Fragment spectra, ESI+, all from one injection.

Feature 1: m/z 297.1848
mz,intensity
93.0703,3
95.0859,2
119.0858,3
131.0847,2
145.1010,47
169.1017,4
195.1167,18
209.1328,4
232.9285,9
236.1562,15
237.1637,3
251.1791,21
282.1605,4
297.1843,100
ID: Ion formula probably C20H25O2+. Confidence 0.76. RT = 4.4 min.
Fragment ions: 297.1843: C20H25O2+ (precursor); 251.1791: C19H23+; 237.1637: C18H21+; 236.1562: C18H20+•; 209.1328: C16H17+; 195.1167: C15H15+; 169.1017: C13H13+; 145.1010: C11H13+; 131.0847: C10H11+; 119.0858: C9H11+; 95.0859: C7H11+; 93.0703: C7H9+

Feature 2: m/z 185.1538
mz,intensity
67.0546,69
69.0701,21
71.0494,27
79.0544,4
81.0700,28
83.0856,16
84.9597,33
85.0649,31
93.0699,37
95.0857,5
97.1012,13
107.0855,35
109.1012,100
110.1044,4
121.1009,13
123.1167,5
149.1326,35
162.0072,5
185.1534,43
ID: Composition C11H21O2+; not identified further. Confidence 1.00. RT = 4.3 min.
Fragment ions: 185.1534: C11H21O2+ (precursor); 149.1326: C11H17+; 123.1167: C9H15+; 121.1009: C9H13+; 109.1012: C8H13+; 107.0855: C8H11+; 97.1012: C7H13+; 95.0857: C7H11+; 93.0699: C7H9+; 85.0649: C5H9O+; 83.0856: C6H11+; 81.0700: C6H9+; 79.0544: C6H7+; 71.0494: C4H7O+; 69.0701: C5H9+; 67.0546: C5H7+
Structure candidates, most likely first: undecane-2,10-dione, CC(=O)CCCCCCCC(C)=O as [M+H]+: 0.11; 4,6-dihydroxy-9-methyldecan-2-one, CC(=O)CC(O)CC(O)CCC(C)C as [M+H-H2O]+: 0.04; other: 0.85

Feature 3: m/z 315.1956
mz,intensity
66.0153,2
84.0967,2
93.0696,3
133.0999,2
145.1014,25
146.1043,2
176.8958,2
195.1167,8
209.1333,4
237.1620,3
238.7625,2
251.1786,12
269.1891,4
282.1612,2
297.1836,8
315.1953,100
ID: Composition C20H27O3+; not identified further. Confidence 1.00. RT = 4.4 min.
Fragment ions: 315.1953: C20H27O3+ (precursor); 269.1891: C19H25O+; 251.1786: C19H23+; 209.1333: C16H17+; 195.1167: C15H15+; 145.1014: C11H13+; 93.0696: C7H9+
Structure candidates for C20H28O4 [M+H-H2O]+, most likely first: CC(C)(O)c1ccc2c(c1)C(O)CC1C(C)(C(=O)O)CCCC21C: 0.26; other: 0.74

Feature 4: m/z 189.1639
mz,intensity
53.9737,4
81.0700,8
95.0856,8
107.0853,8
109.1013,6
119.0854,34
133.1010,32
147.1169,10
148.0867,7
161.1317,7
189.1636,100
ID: Composition C14H21+; not identified further. Confidence 1.00. RT = 4.7 min.
Fragment ions: 189.1636: C14H21+ (precursor); 161.1317: C12H17+; 147.1169: C11H15+; 133.1010: C10H13+; 119.0854: C9H11+; 109.1013: C8H13+; 107.0853: C8H11+; 95.0856: C7H11+; 81.0700: C6H9+

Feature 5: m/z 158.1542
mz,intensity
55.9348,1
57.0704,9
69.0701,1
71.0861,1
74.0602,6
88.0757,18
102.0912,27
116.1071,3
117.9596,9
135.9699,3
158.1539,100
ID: Ion C9H20NO+, likely [M+H]+ of C9H19NO; structure open. Confidence 0.97. RT = 4.6 min.
Fragment ions: 158.1539: C9H20NO+ (precursor); 116.1071: C6H14NO+; 102.0912: C5H12NO+; 88.0757: C4H10NO+; 74.0602: C3H8NO+; 71.0861: C5H11+; 69.0701: C5H9+; 57.0704: C4H9+

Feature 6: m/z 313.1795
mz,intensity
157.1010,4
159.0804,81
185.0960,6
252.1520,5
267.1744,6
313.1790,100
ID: Composition C20H25O3+; not identified further. Confidence 1.00. RT = 4.6 min.
Fragment ions: 313.1790: C20H25O3+ (precursor); 267.1744: C19H23O+; 185.0960: C13H13O+; 159.0804: C11H11O+; 157.1010: C12H13+

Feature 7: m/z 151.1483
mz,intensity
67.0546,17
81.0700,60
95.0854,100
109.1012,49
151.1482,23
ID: Composition C11H19+; not identified further. Confidence 1.00. RT = 4.7 min.
Fragment ions: 151.1482: C11H19+ (precursor); 109.1012: C8H13+; 95.0854: C7H11+; 81.0700: C6H9+; 67.0546: C5H7+

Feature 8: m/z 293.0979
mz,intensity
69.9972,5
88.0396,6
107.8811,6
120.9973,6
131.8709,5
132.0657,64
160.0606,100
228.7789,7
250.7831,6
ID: EDTA, O=C(O)CN(CCN(CC(=O)O)CC(=O)O)CC(=O)O or a close isomer (C10H16N2O8, [M+H]+). Likely class: Carboxylic acids and derivatives. Confidence 0.90. RT = 4.4 min.
Fragment ions: 160.0606: C6H10NO4+; 132.0657: C5H10NO3+; 88.0396: C3H6NO2+
Structure candidates for C10H16N2O8 [M+H]+, most likely first: EDTA, O=C(O)CN(CCN(CC(=O)O)CC(=O)O)CC(=O)O: 0.45; other: 0.55

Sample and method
Species: Mus musculus
Acquired on: Q Exactive
Treatment: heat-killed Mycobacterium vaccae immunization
Material: blood plasma
Time: day 64
Method: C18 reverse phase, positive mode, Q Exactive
Setting: chronic disruption of rhythms
Latitude and longitude as deposited: 40.10 N, 107.25 W
Strain: C57BL/6N
Social defeat: no (home cage control)
Project: ONR Primary - plasma
Repository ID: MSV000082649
